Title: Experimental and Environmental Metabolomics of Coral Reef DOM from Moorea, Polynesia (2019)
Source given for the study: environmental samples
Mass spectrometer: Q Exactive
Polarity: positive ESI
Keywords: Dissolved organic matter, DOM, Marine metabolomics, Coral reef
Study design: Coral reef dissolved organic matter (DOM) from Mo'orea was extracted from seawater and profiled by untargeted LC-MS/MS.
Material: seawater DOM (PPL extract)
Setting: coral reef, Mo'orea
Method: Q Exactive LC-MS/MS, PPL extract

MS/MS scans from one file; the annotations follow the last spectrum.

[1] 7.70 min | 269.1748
strong (>30%): 125.0962 [C8H13O+]
medium (5-30%): 93.0700 [C7H9+] 95.0856 [C7H11+] 107.0856 [C8H11+] 109.1012 [C8H13+] 111.0805 [C7H11O+] 119.0856 [C9H11+] 121.1013 133.1012 139.0754 [C8H11O2+] 145.1013 [C11H13+] 147.1169 [C11H15+] 149.0963 [C10H13O+] 159.1170 [C12H15+] 161.1326 [C12H17+] 163.1119 [C11H15O+] 173.1327 [C13H17+ (C2H8O4 lost)] 201.1639 202.1717 219.1744 233.1541 [C15H21O2+ (2 H2O lost)] 251.1460 251.1649 [C15H23O3+ (H2O lost)] 269.1760 [C15H25O4+ precursor]
weak (<5%): 81.0701 [C6H9+] 99.0442 [C5H7O2+] 100.0758 105.0699 [C8H9+] 109.0649 [C7H9O+] 113.0962 [C7H13O+] 123.0805 123.1169 135.1168 [C10H15+] 151.1119 [C10H15O+] 167.1068 187.1483 [C14H19+ (CH6O4 lost)]
[2] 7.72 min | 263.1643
strong (>30%): 85.0650 [C5H9O+] 145.1013 [C11H13+] 161.1326 [C12H17+] 163.1118 [C11H15O+] 185.1328 [C14H17+ (C2H6O3 lost)] 187.1120 [C13H15O+ (C3H8O2 lost)] 203.1433 [C14H19O+ (C2H4O2 lost)] 245.1539 [C16H21O2+ (H2O lost)] 263.1642 [C16H23O3+ precursor]
medium (5-30%): 93.0699 [C7H9+] 95.0493 [C6H7O+] 95.0855 [C7H11+] 99.0441 105.0699 [C8H9+] 107.0857 [C8H11+] 109.0649 [C7H9O+] 119.0856 [C9H11+] 121.0648 [C8H9O+] 121.1013 133.1013 135.0806 [C9H11O+] 143.0856 [C11H11+] 147.0807 [C10H11O+] 149.0962 [C10H13O+] 151.0754 [C9H11O2+] 157.1015 [C12H13+] 159.1170 [C12H15+] 161.0963 [C11H13O+] 175.1118 [C12H15O+ (C4H8O2 lost)] 203.1067 205.1226 [C13H17O2+ (C3H6O lost)] 217.1233 217.1589 [C15H21O+ (CH2O2 lost)] 221.1537 [C14H21O2+ (C2H2O lost)] 227.1434 [C16H19O+ (2 H2O lost)] 245.1174
[3] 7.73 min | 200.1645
strong (>30%): 81.0700 [C6H9+] 85.0649 [C5H9O+] 95.0855 [C7H11+] 147.1168 [C11H15+ (2 H2O + NH3 lost)] 165.1275 [C11H17O+ (H2O + NH3 lost)]
medium (5-30%): 79.0544 [C6H7+] 83.0856 [C6H11+] 91.0542 [C7H7+] 97.0648 [C6H9O+] 99.0805 [C6H11O+] 105.0699 [C8H9+ (C3H13NO2 lost)] 107.0855 [C8H11+ (C3H11NO2 lost)] 119.0856 [C9H11+ (C2H11NO2 lost)] 121.1012 123.1168 [C9H15+ (C2H7NO2 lost)] 137.1325 [C10H17+ (CH5NO2 lost)] 183.1381 [C11H19O2+ (NH3 lost)] 200.1647 [C11H22NO2+ precursor]
weak (<5%): 93.0699 [C7H9+] 123.0806 135.1168
[4] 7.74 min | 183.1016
strong (>30%): 81.0701 [C6H9+] 93.0699 [C7H9+ (C3H6O3 lost)] 95.0856 [C7H11+ (C3H4O3 lost)] 97.0649 [C6H9O+ (C4H6O2 lost)] 99.0441 [C5H7O2+ (C5H8O lost)] 119.0856 [C9H11+ (CH2O2 + H2O lost)] 123.0805 125.0598 [C7H9O2+ (C3H6O lost)] 137.0962 [C9H13O+ (CH2O2 lost)] 165.0911 [C10H13O2+ (H2O lost)] 183.1018 [C10H15O3+ precursor]
medium (5-30%): 79.0544 [C6H7+] 83.0493 [C5H7O+] 83.0856 [C6H11+] 85.0649 [C5H9O+ (C5H6O2 lost)] 91.0543 [C7H7+ (C3H8O3 lost)] 95.0492 [C6H7O+ (C4H8O2 lost)] 99.0805 [C6H11O+ (C4H4O2 lost)] 105.0699 [C8H9+ (C2H6O3 lost)] 107.0856 [C8H11+ (C2H4O3 lost)] 109.0649 [C7H9O+ (C3H6O2 lost)] 109.1013 [C8H13+ (C2H2O3 lost)] 113.9637 121.1012 123.1168 127.0753 [C7H11O2+ (C3H4O lost)] 141.0910 [C8H13O2+ (C2H2O lost)] 147.0806 [C10H11O+ (2 H2O lost)] 147.1169 155.1067 [C9H15O2+ (CO lost)] 165.1275
weak (<5%): 101.0598 113.0597 125.0958
[5] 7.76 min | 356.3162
strong (>30%): 338.3056 [C21H40NO2+ (H2O lost)]
medium (5-30%): 81.0701 [C6H9+] 93.0700 [C7H9+] 95.0492 [C6H7O+] 95.0856 [C7H11+] 107.0855 [C8H11+] 109.0649 [C7H9O+] 109.1012 [C8H13+] 111.0805 [C7H11O+] 119.0856 [C9H11+] 121.1012 125.0962 [C8H13O+] 133.1012 135.0804 [C9H11O+] 153.0911 [C9H13O2+] 175.1121 [C12H15O+] 193.1225 [C12H17O2+] 320.2952 [C21H38NO+ (2 H2O lost)] 321.1697 356.3167 [C21H42NO3+ precursor]
weak (<5%): 83.0858 85.0650 [C5H9O+] 105.0699 123.0805 135.1170 [C10H15+] 137.0962 145.1012 147.1170 [C11H15+] 151.1118 154.1230 [C9H16NO+] 173.1326 186.1489 275.1643 303.1594 321.2383 339.1801
[6] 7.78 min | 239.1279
strong (>30%): 95.0492 [C6H7O+] 105.0336 [C7H5O+] 113.0597 [C6H9O2+] 163.0754 [C10H11O2+ (C3H8O2 lost)]
medium (5-30%): 121.1012 145.1012 [C11H13+ (C2H6O4 lost)]
weak (<5%): 109.1012 117.0910 119.0856 [C9H11+] 159.1170 185.1325 203.1432 221.1537
[7] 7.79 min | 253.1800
strong (>30%): 95.0856 [C7H11+] 107.0856 [C8H11+] 119.0856 [C9H11+] 121.1012 133.1013 147.1169 [C11H15+] 157.1013 [C12H13+ (C3H12O3 lost)] 159.1170 [C12H15+ (C3H10O3 lost)] 173.1326 [C13H17+ (C2H8O3 lost)] 199.1482 [C15H19+ (3 H2O lost)] 217.1589 [C15H21O+ (2 H2O lost)] 235.1330 235.1695 [C15H23O2+ (H2O lost)] 253.1799 [C15H25O3+ precursor]
medium (5-30%): 81.0701 [C6H9+] 93.0700 [C7H9+] 105.0700 [C8H9+] 109.0649 [C7H9O+] 109.1013 [C8H13+] 123.0805 125.0962 [C8H13O+] 131.0855 [C10H11+] 135.1169 [C10H15+] 137.0962 [C9H13O+] 143.0857 145.1013 149.0962 [C10H13O+] 151.0754 [C9H11O2+] 161.0963 161.1326 [C12H17+ (C3H8O3 lost)] 163.1118 [C11H15O+ (C4H10O2 lost)] 175.1121 [C12H15O+ (C3H10O2 lost)] 175.1482 [C13H19+ (C2H6O3 lost)] 177.1275 [C12H17O+ (C3H8O2 lost)] 187.1481 [C14H19+ (CH6O3 lost)] 193.1225 [C12H17O2+ (C3H8O lost)]
[8] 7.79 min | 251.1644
strong (>30%): 95.0856 [C7H11+] 99.0442 [C5H7O2+] 105.0700 [C8H9+] 107.0857 [C8H11+] 109.0650 [C7H9O+] 119.0856 [C9H11+] 121.1013 123.0805 133.1014 145.1014 [C11H13+] 147.1171 [C11H15+] 149.0963 [C10H13O+] 159.1171 [C12H15+ (C3H8O3 lost)] 173.1327 [C13H17+ (C2H6O3 lost)] 175.1119 [C12H15O+ (C3H8O2 lost)] 191.1434 [C13H19O+ (C2H4O2 lost)] 215.1434 [C15H19O+ (2 H2O lost)] 233.1539 [C15H21O2+ (H2O lost)] 251.1645 [C15H23O3+ precursor]
medium (5-30%): 81.0702 [C6H9+] 83.0494 [C5H7O+] 85.0650 [C5H9O+] 93.0700 [C7H9+] 97.0649 [C6H9O+] 131.0855 [C10H11+] 135.0806 [C9H11O+] 137.0961 [C9H13O+] 151.1120 [C10H15O+] 157.1014 [C12H13+ (C3H10O3 lost)] 163.1120 [C11H15O+ (C4H8O2 lost)] 187.1482 [C14H19+ (CH2O2 + H2O lost)] 191.1067 [C12H15O2+ (C3H8O lost)] 193.1227 [C12H17O2+ (C3H6O lost)] 205.1589 [C14H21O+ (CH2O2 lost)] 209.1171 [C12H17O3+ (C3H6 lost)] 233.1186
[9] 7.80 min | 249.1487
strong (>30%): 231.1382 [C15H19O2+ (H2O lost)] 249.1484 [C15H21O3+ precursor]
medium (5-30%): 93.0700 [C7H9+] 95.0492 [C6H7O+] 95.0855 [C7H11+] 99.0442 [C5H7O2+] 105.0700 [C8H9+] 107.0856 [C8H11+] 109.0649 [C7H9O+] 119.0856 [C9H11+] 121.0650 [C8H9O+] 121.1012 131.0855 [C10H11+] 133.1013 135.0806 [C9H11O+] 145.1012 [C11H13+] 147.0805 [C10H11O+] 147.1169 [C11H15+] 149.0963 [C10H13O+] 161.0962 [C11H13O+ (C4H8O2 lost)] 161.1327 [C12H17+ (C3H4O3 lost)] 163.1119 [C11H15O+ (C4H6O2 lost)] 165.0912 [C10H13O2+ (C5H8O lost)] 171.1171 [C13H15+ (C2H6O3 lost)] 173.0963 [C12H13O+ (C3H8O2 lost)] 173.1326 [C13H17+ (C2H4O3 lost)] 175.1120 [C12H15O+ (C3H6O2 lost)] 185.1325 [C14H17+ (CH2O2 + H2O lost)] 189.0912 [C12H13O2+ (C3H8O lost)] 189.1275 [C13H17O+ (C2H4O2 lost)] 191.1067 [C12H15O2+ (C3H6O lost)] 191.1428 [C13H19O+ (C2H2O2 lost)] 203.1432 [C14H19O+ (CH2O2 lost)] 207.1378 [C13H19O2+ (C2H2O lost)] 213.1276 [C15H17O+ (2 H2O lost)] 232.0760
[10] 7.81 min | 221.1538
strong (>30%): 95.0492 [C6H7O+]
medium (5-30%): 93.0700 [C7H9+] 105.0699 [C8H9+] 107.0856 [C8H11+] 109.0649 [C7H9O+] 119.0856 [C9H11+] 121.1012 123.0805 133.1012 143.0859 [C11H11+ (C3H10O2 lost)] 145.1012 [C11H13+ (C3H8O2 lost)] 147.0806 [C10H11O+ (C4H10O lost)] 149.0599 [C9H9O2+ (C5H12 lost)] 157.1014 [C12H13+ (C2H8O2 lost)] 159.1171 [C12H15+ (C2H6O2 lost)] 161.0963 [C11H13O+ (C3H8O lost)] 161.1328 [C12H17+ (C2H4O2 lost)] 163.0754 [C10H11O2+ (C4H10 lost)] 163.1119 [C11H15O+ (C3H6O lost)] 175.1118 [C12H15O+ (C2H6O lost)] 175.1482 [C13H19+ (CH2O2 lost)] 185.1327 [C14H17+ (2 H2O lost)] 203.1069 203.1433 [C14H19O+ (H2O lost)] 221.1536 [C14H21O2+ precursor]
weak (<5%): 81.0338 [C5H5O+] 81.0701 85.0287 95.0856 [C7H11+] 109.1013 135.0807 147.1171 [C11H15+ (C3H6O2 lost)] 149.0963 151.1118 [C10H15O+ (C4H6O lost)] 165.0913 [C10H13O2+ (C4H8 lost)] 179.1067 [C11H15O2+ (C3H6 lost)]
[11] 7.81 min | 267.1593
strong (>30%): 85.0649 [C5H9O+] 99.0442 [C5H7O2+] 107.0856 [C8H11+] 109.0648 [C7H9O+] 121.1013 123.0806 133.1013 149.0963 [C10H13O+] 161.0964 [C11H13O+] 189.1276 [C13H17O+ (C2H6O3 lost)] 191.1067 [C12H15O2+ (C3H8O2 lost)] 205.1225 [C13H17O2+ (C2H6O2 lost)] 207.1380 [C13H19O2+ (C2H4O2 lost)] 231.1385 [C15H19O2+ (2 H2O lost)] 249.1491 [C15H21O3+ (H2O lost)]
medium (5-30%): 81.0701 [C6H9+] 93.0701 [C7H9+] 95.0492 [C6H7O+] 95.0856 [C7H11+] 97.0649 [C6H9O+] 119.0856 [C9H11+] 125.0598 [C7H9O2+] 137.0961 [C9H13O+] 145.1014 [C11H13+] 147.1170 [C11H15+] 162.0997 163.1120 [C11H15O+] 171.1171 [C13H15+ (C2H8O4 lost)] 173.0963 [C12H13O+ (C3H10O3 lost)] 193.1225 [C12H17O2+ (C3H6O2 lost)] 203.1435 [C14H19O+ (CH2O2 + H2O lost)] 209.1174 [C12H17O3+ (C3H6O lost)] 221.1541 [C14H21O2+ (CH2O2 lost)] 223.1331 [C13H19O3+ (C2H4O lost)] 249.1855 267.1600 [C15H23O4+ precursor]
[12] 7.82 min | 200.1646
strong (>30%): 81.0701 [C6H9+] 85.0650 [C5H9O+] 95.0856 [C7H11+] 147.1169 [C11H15+ (2 H2O + NH3 lost)] 165.1276 [C11H17O+ (H2O + NH3 lost)]
medium (5-30%): 79.0544 [C6H7+] 83.0857 [C6H11+] 91.0543 [C7H7+] 93.0699 [C7H9+] 97.0649 [C6H9O+] 99.0805 [C6H11O+] 105.0700 [C8H9+ (C3H13NO2 lost)] 107.0856 [C8H11+ (C3H11NO2 lost)] 119.0856 [C9H11+ (C2H11NO2 lost)] 121.1013 123.0804 123.1168 [C9H15+ (C2H7NO2 lost)] 137.1325 [C10H17+ (CH5NO2 lost)] 183.1382 [C11H19O2+ (NH3 lost)] 200.1654 [C11H22NO2+ precursor]
weak (<5%): 83.0492 142.1590 165.0915
[13] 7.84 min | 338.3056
strong (>30%): 338.3059 [C21H40NO2+ precursor]
medium (5-30%): 81.0701 [C6H9+] 83.0857 [C6H11+] 93.0700 [C7H9+] 95.0493 [C6H7O+] 95.0856 [C7H11+] 107.0856 [C8H11+] 109.1013 [C8H13+] 111.0805 [C7H11O+] 121.1012 125.0962 [C8H13O+] 135.1170 [C10H15+] 320.2954 [C21H38NO+ (H2O lost)]
weak (<5%): 79.0545 [C6H7+] 85.0650 [C5H9O+] 91.0543 [C7H7+] 97.0649 [C6H9O+] 97.1014 [C7H13+] 105.0700 [C8H9+] 109.0649 [C7H9O+] 110.0967 [C7H12N+] 119.0857 [C9H11+] 123.0806 133.1014 135.0807 [C9H11O+] 137.0962 [C9H13O+] 145.1011 [C11H13+] 147.1169 [C11H15+] 153.0912 [C9H13O2+] 161.1324 [C12H17+] 172.1334 [C9H18NO2+] 263.2380 [C18H31O+ (C3H9NO lost)] 303.1592 303.1956 303.2688 [C21H35O+ (H2O + NH3 lost)] 321.1705
[14] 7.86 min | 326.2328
strong (>30%): 154.1228 [C9H16NO+] 172.1333 [C9H18NO2+]
medium (5-30%): 109.1013 [C8H13+] 291.1956 [C18H27O3+ (H2O + NH3 lost)]
weak (<5%): 95.0856 119.0857 137.0962 193.0262 273.1849 [C18H25O2+ (2 H2O + NH3 lost)] 291.1595 308.2209 309.1697
[15] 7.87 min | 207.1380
strong (>30%): 149.0963 [C10H13O+ (C3H6O lost)] 189.1276 [C13H17O+ (H2O lost)] 207.1383 [C13H19O2+ precursor]
medium (5-30%): 81.0700 [C6H9+] 91.0542 [C7H7+] 93.0700 [C7H9+] 95.0493 [C6H7O+] 95.0855 [C7H11+] 99.0442 [C5H7O2+] 105.0700 [C8H9+] 107.0856 [C8H11+] 109.0649 [C7H9O+ (C6H10O lost)] 119.0857 [C9H11+ (C4H8O2 lost)] 121.0649 [C8H9O+ (C5H10O lost)] 121.1013 123.0803 123.1169 [C9H15+ (C4H4O2 lost)] 131.0856 [C10H11+ (C3H8O2 lost)] 133.1011 137.0962 [C9H13O+ (C4H6O lost)] 137.1326 [C10H17+ (C3H2O2 lost)] 145.1011 [C11H13+ (C2H6O2 lost)] 147.0806 [C10H11O+ (C3H8O lost)] 147.1170 [C11H15+ (C2H4O2 lost)] 149.1328 [C11H17+ (C2H2O2 lost)] 161.0963 [C11H13O+ (C2H6O lost)] 161.1326 [C12H17+ (CH2O2 lost)] 165.0915 [C10H13O2+ (C3H6 lost)] 165.1138 165.1273 [C11H17O+ (C2H2O lost)] 171.1169 [C13H15+ (2 H2O lost)] 189.0911 189.1637
weak (<5%): 143.0853 [C11H11+ (C2H8O2 lost)] 151.1120 [C10H15O+ (C3H4O lost)] 179.1064 [C11H15O2+ (C2H4 lost)]
[16] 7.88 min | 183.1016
strong (>30%): 93.0700 [C7H9+ (C3H6O3 lost)] 95.0856 [C7H11+ (C3H4O3 lost)] 97.0649 [C6H9O+ (C4H6O2 lost)] 99.0441 [C5H7O2+ (C5H8O lost)] 123.0805 125.0598 [C7H9O2+ (C3H6O lost)] 137.0962 [C9H13O+ (CH2O2 lost)] 155.1067 [C9H15O2+ (CO lost)] 165.0912 [C10H13O2+ (H2O lost)] 183.1017 [C10H15O3+ precursor]
medium (5-30%): 79.0544 [C6H7+] 81.0701 [C6H9+] 83.0493 [C5H7O+] 85.0649 [C5H9O+ (C5H6O2 lost)] 91.0543 [C7H7+ (C3H8O3 lost)] 95.0493 [C6H7O+ (C4H8O2 lost)] 101.0598 [C5H9O2+ (C5H6O lost)] 105.0700 [C8H9+ (C2H6O3 lost)] 107.0856 [C8H11+ (C2H4O3 lost)] 109.0648 [C7H9O+ (C3H6O2 lost)] 109.1013 [C8H13+ (C2H2O3 lost)] 113.0597 [C6H9O2+ (C4H6O lost)] 113.9639 119.0856 [C9H11+ (CH2O2 + H2O lost)] 123.1167 125.0959 [C8H13O+ (C2H2O2 lost)] 127.0754 [C7H11O2+ (C3H4O lost)] 141.0910 [C8H13O2+ (C2H2O lost)] 147.0806 [C10H11O+ (2 H2O lost)]
weak (<5%): 85.0286 [C4H5O2+ (C6H10O lost)] 107.0491 [C7H7O+ (C3H8O2 lost)] 121.1012 131.9743 133.1011 147.1170 165.1266
[17] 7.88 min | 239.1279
strong (>30%): 105.0336 [C7H5O+] 163.0755 [C10H11O2+ (C3H8O2 lost)]
medium (5-30%): 95.0492 [C6H7O+] 113.0598 [C6H9O2+] 119.0856 [C9H11+] 121.1013 203.1433 221.1536
weak (<5%): 85.0650 93.0700 95.0856 99.0441 105.0699 107.0856 109.0649 109.1012 [C8H13+] 111.0804 117.0909 123.0804 133.1012 145.1013 [C11H13+ (C2H6O4 lost)] 159.1170 161.1328 [C12H17+ (CH2O4 lost)] 163.1116 179.1065 185.1327 221.1181 [C13H17O3+ (H2O lost)]
[18] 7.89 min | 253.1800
strong (>30%): 81.0701 [C6H9+] 85.0649 [C5H9O+] 93.0700 [C7H9+] 95.0856 [C7H11+] 105.0700 [C8H9+] 107.0856 [C8H11+] 109.0649 [C7H9O+] 109.1013 [C8H13+] 119.0856 [C9H11+] 121.1013 127.0754 [C7H11O2+] 133.1013 147.1169 [C11H15+] 157.1013 [C12H13+ (C3H12O3 lost)] 159.1170 [C12H15+ (C3H10O3 lost)] 173.1326 [C13H17+ (C2H8O3 lost)] 175.1121 [C12H15O+ (C3H10O2 lost)] 175.1484 [C13H19+ (C2H6O3 lost)] 199.1482 [C15H19+ (3 H2O lost)] 217.1590 [C15H21O+ (2 H2O lost)] 235.1694 [C15H23O2+ (H2O lost)] 253.1801 [C15H25O3+ precursor]
medium (5-30%): 95.0491 [C6H7O+] 99.0441 [C5H7O2+] 123.0806 123.1169 [C9H15+] 125.0961 [C8H13O+] 135.1169 [C10H15+] 143.0858 149.0962 [C10H13O+] 161.0963 161.1327 [C12H17+ (C3H8O3 lost)] 163.1117 [C11H15O+ (C4H10O2 lost)] 165.1275 [C11H17O+ (C4H8O2 lost)] 177.1276 [C12H17O+ (C3H8O2 lost)] 235.1337

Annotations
1 (269.1748): The ion is C15H25O4+.
2 (263.1643): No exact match. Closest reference: Dihydroartemisinin, CC1CCC2C(C)C(O)OC3OC4(C)CCC1C32OO4 ([M+H-2H2O]+ 249.1485), shifted by +14.0157 (+CH2). 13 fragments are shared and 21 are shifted. That gives C16H23O3+. The formula is firmer than the structure.
3 (200.1645): The ion is C11H22NO2+. (p = 0.96)
4 (183.1016): The ion is C10H15O3+. (p = 1.00)
5 (356.3162): Ion C21H42NO3+, likely [M+H]+ of C21H41NO3; structure open. (p = 0.83)
6 (239.1279): Ion C13H19O4+, likely [M+H]+ of C13H18O4; structure open. Likely class: Benzene and substituted derivatives. (p = 0.98)
7 (253.1800): Ion C15H25O3+, likely [M+H]+ of C15H24O3; structure open. (p = 0.83)
8 (251.1644): The ion is C15H23O3+.
9 (249.1487): The ion is C15H21O3+. Likely class: Prenol lipids. (p = 1.00)
10 (221.1538): The ion is C14H21O2+. (p = 1.00)
11 (267.1593): The ion is C15H23O4+.
12 (200.1646): The ion is C11H22NO2+. (p = 0.96)
13 (338.3056): The ion is C21H40NO2+.
14 (326.2328): The ion is C18H32NO4+. (p = 1.00)
15 (207.1380): The ion is C13H19O2+. (p = 1.00) Possibly an in-source product of 11.
16 (183.1016): The ion is C10H15O3+.
17 (239.1279): Ion C13H19O4+, likely [M+H]+ of C13H18O4; structure open. Likely class: Benzene and substituted derivatives. (p = 0.97)
18 (253.1800): Ion C15H25O3+, likely [M+H]+ of C15H24O3; structure open.
Structure candidates for C15H24O3 [M+H]+, most likely first: 7-methylidene-10-oxo-4-propan-2-ylundec-5-enoic acid, C=C(C=CC(CCC(=O)O)C(C)C)CCC(C)=O 0.15 | something else 0.85
